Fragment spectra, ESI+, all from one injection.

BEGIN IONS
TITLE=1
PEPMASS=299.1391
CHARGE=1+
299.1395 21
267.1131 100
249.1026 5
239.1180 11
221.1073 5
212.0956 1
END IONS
Level 4: C17H18N2O3 | [M+H]+. Elutes at 156 s.
Assigned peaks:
  299.1395 C17H19N2O3+ (precursor)
  267.1131 C16H15N2O2+
  249.1026 C16H13N2O+
  239.1180 C15H15N2O+
  221.1073 C15H13N2+

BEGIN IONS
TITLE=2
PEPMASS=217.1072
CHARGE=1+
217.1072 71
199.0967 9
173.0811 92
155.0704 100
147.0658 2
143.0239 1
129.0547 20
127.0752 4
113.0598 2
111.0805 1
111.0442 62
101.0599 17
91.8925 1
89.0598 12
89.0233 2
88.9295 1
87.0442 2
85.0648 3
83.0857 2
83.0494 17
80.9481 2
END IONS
Ion formula C10H17O5+; adduct and structure open. Elutes at 155 s.
Assigned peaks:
  217.1072 C10H17O5+ (precursor)
  199.0967 C10H15O4+
  173.0811 C8H13O4+
  155.0704 C8H11O3+
  129.0547 C6H9O3+
  111.0442 C6H7O2+
  101.0599 C5H9O2+
  89.0598 C4H9O2+
  83.0494 C5H7O+

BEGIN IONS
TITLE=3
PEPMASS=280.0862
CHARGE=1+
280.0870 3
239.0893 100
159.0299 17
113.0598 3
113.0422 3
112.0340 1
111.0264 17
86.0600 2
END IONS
Not annotated. Elutes at 156 s.

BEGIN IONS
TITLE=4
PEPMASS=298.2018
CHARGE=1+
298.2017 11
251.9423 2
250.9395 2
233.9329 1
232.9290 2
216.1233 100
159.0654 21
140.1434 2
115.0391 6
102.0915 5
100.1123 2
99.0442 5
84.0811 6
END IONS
Ion formula C16H28NO4+; adduct and structure open. Elutes at 145 s.
Assigned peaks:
  298.2017 C16H28NO4+ (precursor)
  216.1233 C10H18NO4+
  159.0654 C7H11O4+
  115.0391 C5H7O3+
  102.0915 C5H12NO+
  99.0442 C5H7O2+
  84.0811 C5H10N+

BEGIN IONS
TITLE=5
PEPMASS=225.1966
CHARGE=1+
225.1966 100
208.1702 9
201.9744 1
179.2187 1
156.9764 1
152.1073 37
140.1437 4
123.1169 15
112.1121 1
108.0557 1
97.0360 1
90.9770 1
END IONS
C13H25N2O+; most likely C13H24N2O as [M+H]+. No structure assigned. Elutes at 31 s.
Assigned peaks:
  225.1966 C13H25N2O+ (precursor)
  208.1702 C13H22NO+
  152.1073 C9H14NO+
  140.1437 C9H18N+
  123.1169 C9H15+
Chance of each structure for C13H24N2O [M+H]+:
  C=C(C)C(=O)NC1CC(C)(C)NC(C)(C)C1 0.47
  1-(2,2,6,6-tetramethylpiperidin-4-yl)pyrrolidin-2-one, CC1(C)CC(N2CCCC2=O)CC(C)(C)N1 0.20
  N-(2,2,6,6-tetramethylpiperidin-4-yl)but-2-enamide, CC=CC(=O)NC1CC(C)(C)NC(C)(C)C1 0.06
  CC1(C)CC(NC(=O)C2CC2)CC(C)(C)N1 0.04
  not listed 0.23

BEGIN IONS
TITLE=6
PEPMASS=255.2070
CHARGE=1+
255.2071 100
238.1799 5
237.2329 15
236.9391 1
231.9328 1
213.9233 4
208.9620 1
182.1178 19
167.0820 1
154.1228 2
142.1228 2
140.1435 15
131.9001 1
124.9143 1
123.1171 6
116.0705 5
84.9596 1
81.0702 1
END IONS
Ion formula C14H27N2O2+; adduct and structure open. Elutes at 24 s.
Assigned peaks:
  255.2071 C14H27N2O2+ (precursor)
  238.1799 C14H24NO2+
  182.1178 C10H16NO2+
  154.1228 C9H16NO+
  142.1228 C8H16NO+
  140.1435 C9H18N+
  123.1171 C9H15+
  116.0705 C5H10NO2+
  81.0702 C6H9+

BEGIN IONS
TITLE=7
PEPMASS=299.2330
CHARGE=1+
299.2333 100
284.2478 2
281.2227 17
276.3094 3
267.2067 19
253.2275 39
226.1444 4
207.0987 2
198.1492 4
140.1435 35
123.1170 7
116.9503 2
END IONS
Ion formula C16H31N2O3+; adduct and structure open. Likely class: Carboxylic acids and derivatives. Elutes at 127 s.
Assigned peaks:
  299.2333 C16H31N2O3+ (precursor)
  281.2227 C16H29N2O2+
  267.2067 C15H27N2O2+
  253.2275 C15H29N2O+
  226.1444 C12H20NO3+
  198.1492 C11H20NO2+
  140.1435 C9H18N+
  123.1170 C9H15+

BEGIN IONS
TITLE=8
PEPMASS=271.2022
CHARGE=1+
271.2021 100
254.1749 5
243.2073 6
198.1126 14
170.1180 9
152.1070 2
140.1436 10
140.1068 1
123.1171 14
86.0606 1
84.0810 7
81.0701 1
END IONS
C14H27N2O3+; most likely C14H26N2O3 as [M+H]+. No structure assigned. Elutes at 32 s.
Assigned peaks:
  271.2021 C14H27N2O3+ (precursor)
  254.1749 C14H24NO3+
  243.2073 C13H27N2O2+
  198.1126 C10H16NO3+
  170.1180 C9H16NO2+
  152.1070 C9H14NO+
  140.1436 C9H18N+
  140.1068 C8H14NO+
  123.1171 C9H15+
  86.0606 C4H8NO+
  84.0810 C5H10N+
  81.0701 C6H9+
Chance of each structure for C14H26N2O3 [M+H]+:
  CC1(C)CC(N(C=O)CCCC(=O)O)CC(C)(C)N1 (in silico) 0.16
  CC1(C)CC(NC(=O)CCCC(=O)O)CC(C)(C)N1 0.05
  not listed 0.79

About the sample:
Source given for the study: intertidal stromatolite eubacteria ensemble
MS platform: Q Exactive
Preparation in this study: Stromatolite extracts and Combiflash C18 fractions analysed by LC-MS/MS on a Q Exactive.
Setting: intertidal pool
Study: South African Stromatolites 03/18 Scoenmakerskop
